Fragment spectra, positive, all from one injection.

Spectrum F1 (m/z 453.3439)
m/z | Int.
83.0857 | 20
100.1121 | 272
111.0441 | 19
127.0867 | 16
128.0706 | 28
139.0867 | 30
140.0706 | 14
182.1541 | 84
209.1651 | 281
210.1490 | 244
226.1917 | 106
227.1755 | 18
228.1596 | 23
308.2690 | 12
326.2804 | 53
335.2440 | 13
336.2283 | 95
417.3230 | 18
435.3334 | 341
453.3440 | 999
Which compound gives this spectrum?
The ion is C24H45N4O4+. Retention time: 279 s.
Annotated peaks: 453.3440 C24H45N4O4+ precursor | 435.3334 C24H43N4O3+ (H2O lost) | 417.3230 C24H41N4O2+ (2 H2O lost) | 336.2283 C18H30N3O3+ | 326.2804 C18H36N3O2+ | 228.1596 C12H22NO3+ | 227.1755 C12H23N2O2+ | 226.1917 C12H24N3O+ | 210.1490 C12H20NO2+ | 209.1651 C12H21N2O+ | 182.1541 C11H20NO+ | 140.0706 C7H10NO2+ | 139.0867 C7H11N2O+ | 128.0706 C6H10NO2+ | 127.0867 C6H11N2O+ | 111.0441 C6H7O2+ | 100.1121 C6H14N+ | 83.0857 C6H11+

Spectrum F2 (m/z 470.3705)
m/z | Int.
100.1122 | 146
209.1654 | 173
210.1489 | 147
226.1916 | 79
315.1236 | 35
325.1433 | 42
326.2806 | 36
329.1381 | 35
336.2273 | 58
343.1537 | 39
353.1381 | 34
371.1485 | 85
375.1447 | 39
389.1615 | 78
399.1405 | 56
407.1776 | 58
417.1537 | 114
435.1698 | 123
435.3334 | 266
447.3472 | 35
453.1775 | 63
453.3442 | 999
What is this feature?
The ion is C24H48N5O4+. Another ion of the same compound would help confirm this. Retention time: 280 s.
Annotated peaks: 453.3442 C24H45N4O4+ (NH3 lost) | 435.3334 C24H43N4O3+ (H2O + NH3 lost) | 226.1916 C12H24N3O+ | 210.1489 C12H20NO2+ | 209.1654 C12H21N2O+ | 100.1122 C6H14N+

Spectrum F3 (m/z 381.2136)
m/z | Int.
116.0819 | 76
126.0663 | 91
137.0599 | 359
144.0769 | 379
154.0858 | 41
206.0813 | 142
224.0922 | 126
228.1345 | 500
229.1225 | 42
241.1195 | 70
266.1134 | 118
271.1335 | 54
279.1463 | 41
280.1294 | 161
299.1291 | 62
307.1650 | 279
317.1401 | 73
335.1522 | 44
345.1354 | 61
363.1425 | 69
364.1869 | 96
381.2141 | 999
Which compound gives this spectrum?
C18H29N4O5+; most likely C18H28N4O5 as [M+H]+. No structure assigned. Retention time: 280 s.
Annotated peaks: 381.2141 C18H29N4O5+ precursor | 364.1869 C18H26N3O5+ (NH3 lost) | 307.1650 C16H23N2O4+ (C2H6N2O lost) | 280.1294 C13H18N3O4+ | 279.1463 C13H19N4O3+ | 266.1134 C12H16N3O4+ | 241.1195 C11H17N2O4+ | 229.1225 C15H17O2+ | 228.1345 C10H18N3O3+ | 224.0922 C11H14NO4+ | 206.0813 C11H12NO3+ | 154.0858 C8H12NO2+ | 144.0769 C5H10N3O2+ | 137.0599 C8H9O2+ | 126.0663 C5H8N3O+ | 116.0819 C4H10N3O+

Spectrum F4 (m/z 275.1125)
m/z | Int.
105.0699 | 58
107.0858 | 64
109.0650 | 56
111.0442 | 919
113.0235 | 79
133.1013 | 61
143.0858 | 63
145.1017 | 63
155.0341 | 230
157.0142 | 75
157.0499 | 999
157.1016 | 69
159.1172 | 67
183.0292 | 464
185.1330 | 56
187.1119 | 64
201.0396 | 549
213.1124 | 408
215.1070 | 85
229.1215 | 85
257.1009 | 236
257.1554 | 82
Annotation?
The ion is C12H19O7+. Retention time: 282 s.
Annotated peaks: 213.1124 C11H17O4+ (CH2O3 lost) | 201.0396 C8H9O6+ (C4H10O lost) | 157.0499 C7H9O4+ | 157.0142 C6H5O5+ | 155.0341 C7H7O4+ | 145.1017 C11H13+ | 143.0858 C11H11+ | 133.1013 C10H13+ | 113.0235 C5H5O3+ | 111.0442 C6H7O2+ | 109.0650 C7H9O+ | 107.0858 C8H11+ | 105.0699 C8H9+

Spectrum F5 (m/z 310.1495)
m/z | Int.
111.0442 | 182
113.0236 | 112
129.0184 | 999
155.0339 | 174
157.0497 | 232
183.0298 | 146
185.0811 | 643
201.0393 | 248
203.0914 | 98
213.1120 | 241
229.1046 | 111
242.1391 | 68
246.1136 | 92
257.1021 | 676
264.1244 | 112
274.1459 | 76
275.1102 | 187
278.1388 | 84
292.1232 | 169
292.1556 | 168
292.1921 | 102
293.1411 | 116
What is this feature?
C12H24NO8+; most likely C12H20O8 as [M+NH4]+. No structure assigned. Class: Carboxylic acids and derivatives. Retention time: 282 s.
Annotated peaks: 257.1021 C12H17O6+ (2 H2O + NH3 lost) | 213.1120 C11H17O4+ (CH7NO4 lost) | 203.0914 C9H15O5+ | 185.0811 C9H13O4+ | 157.0497 C7H9O4+ | 155.0339 C7H7O4+ | 129.0184 C5H5O4+ | 113.0236 C5H5O3+ | 111.0442 C6H7O2+

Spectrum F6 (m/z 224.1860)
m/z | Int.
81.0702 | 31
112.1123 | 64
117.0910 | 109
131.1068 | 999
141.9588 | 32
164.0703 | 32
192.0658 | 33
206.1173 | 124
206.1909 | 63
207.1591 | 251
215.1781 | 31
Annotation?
C10H26NO4+; most likely C10H22O4 as [M+NH4]+. No structure assigned. Retention time: 283 s.
Annotated peaks: 207.1591 C10H23O4+ (NH3 lost) | 131.1068 C7H15O2+ (C3H11NO2 lost) | 117.0910 C6H13O2+
Candidates for C10H22O4 [M+NH4]+, with the chance of each: COCC(C)OCC(C)OCC(C)O (0.19) | 1-[1-(2-methoxypropoxy)propan-2-yloxy]propan-2-ol, COC(C)COCC(C)OCC(C)O (0.05) | 3-[3-(3-methoxypropoxy)propoxy]propan-1-ol, COCCCOCCCOCCCO (0.04) | 1-[2-(2-methoxypropoxy)propoxy]propan-2-ol, COC(C)COC(C)COCC(C)O (0.04) | other (0.68)

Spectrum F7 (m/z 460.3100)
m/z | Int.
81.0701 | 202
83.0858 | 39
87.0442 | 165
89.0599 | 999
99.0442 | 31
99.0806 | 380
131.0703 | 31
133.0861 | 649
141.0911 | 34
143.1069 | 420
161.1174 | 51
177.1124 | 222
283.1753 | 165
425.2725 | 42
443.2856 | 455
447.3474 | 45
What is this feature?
C20H46NO10+; most likely C20H42O10 as [M+NH4]+. No structure assigned. Retention time: 288 s.
Annotated peaks: 443.2856 C20H43O10+ (NH3 lost) | 283.1753 C12H27O7+ | 177.1124 C8H17O4+ | 161.1174 C8H17O3+ | 143.1069 C8H15O2+ | 133.0861 C6H13O3+ | 99.0806 C6H11O+ | 89.0599 C4H9O2+ | 87.0442 C4H7O2+ | 81.0701 C6H9+

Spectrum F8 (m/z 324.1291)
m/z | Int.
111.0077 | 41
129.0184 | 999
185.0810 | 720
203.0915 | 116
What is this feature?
C12H22NO9+; most likely C12H18O9 as [M+NH4]+. No structure assigned. Retention time: 289 s.
Annotated peaks: 203.0915 C9H15O5+ | 185.0810 C9H13O4+ | 129.0184 C5H5O4+ | 111.0077 C5H3O3+

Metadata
Source given for the study: Coral reef
Sample metadata: material: seawater exudate (dissolved organic matter); setting: coral reef, Mo'orea (mesocosm incubation)
Study: IIN - Coral Reef Metabolites Moorea
Repository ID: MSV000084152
